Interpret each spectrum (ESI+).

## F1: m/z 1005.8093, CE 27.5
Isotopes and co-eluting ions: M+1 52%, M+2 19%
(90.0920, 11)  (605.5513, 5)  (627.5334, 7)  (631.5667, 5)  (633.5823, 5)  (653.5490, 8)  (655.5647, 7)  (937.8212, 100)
No confident match or formula. Observed at 1411 s.

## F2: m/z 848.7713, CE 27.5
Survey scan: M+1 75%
(69.0707, 18) [C5H9+]  (71.0864, 32) [C5H11+]  (81.0707, 31) [C6H9+]  (83.0863, 29) [C6H11+]  (85.1019, 22) [C6H13+]  (95.0862, 45) [C7H11+]  (97.1018, 21) [C7H13+]  (109.1017, 30) [C8H13+]  (551.5045, 56) [C35H67O4+]  (577.5204, 100) [C37H69O4+]
C53H102NO6+; most likely C53H98O6 as [M+NH4]+. No structure assigned. Class: Glycerolipids. (p = 0.98). Observed at 1387 s.

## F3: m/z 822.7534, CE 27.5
(57.0708, 82) [C4H9+]  (71.0863, 100) [C5H11+]  (81.0706, 38) [C6H9+]  (83.0863, 37) [C6H11+]  (85.1019, 73) [C6H13+]  (95.0862, 54) [C7H11+]  (109.1017, 36) [C8H13+]  (523.4739, 56) [C33H63O4+]  (549.4889, 84) [C35H65O4+]  (577.5198, 44)
C51H100NO6+; most likely C51H96O6 as [M+NH4]+. No structure assigned. Class: Glycerolipids. (p = 0.97). Observed at 1367 s.

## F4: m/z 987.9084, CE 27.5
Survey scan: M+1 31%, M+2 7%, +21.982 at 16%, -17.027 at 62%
(69.0707, 44) [C5H9+]  (81.0707, 92) [C6H9+]  (83.0863, 56) [C6H11+]  (95.0862, 100) [C7H11+]  (97.1018, 51) [C7H13+]  (109.1017, 56) [C8H13+]  (603.5276, 41)  (687.6215, 39) [C44H81NO4+•]  (688.6273, 47) [C44H82NO4+]  (689.6370, 43) [C44H83NO4+•]
Composition C62H119N2O6+; not identified further. This ion alone may not settle the call. (p = 0.91). Observed at 1406 s.

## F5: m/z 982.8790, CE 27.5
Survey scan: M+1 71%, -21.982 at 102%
(71.0863, 35) [C5H11+]  (81.0706, 80) [C6H9+]  (83.0863, 46) [C6H11+]  (95.0862, 100) [C7H11+]  (97.1018, 42) [C7H13+]  (109.1017, 57) [C8H13+]  (121.1017, 41)  (135.1172, 34)  (633.5828, 66) [C41H77O4+]  (683.5982, 34)
Tentative composition C63H116NO6+. Observed at 1390 s.

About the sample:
Sample origin: Homo sapiens
MS platform: Thermo Q Exactive Orbitrap
Clinical group: healthy
Extract: hexane phase (neutral lipids)
Material: adipose tissue
This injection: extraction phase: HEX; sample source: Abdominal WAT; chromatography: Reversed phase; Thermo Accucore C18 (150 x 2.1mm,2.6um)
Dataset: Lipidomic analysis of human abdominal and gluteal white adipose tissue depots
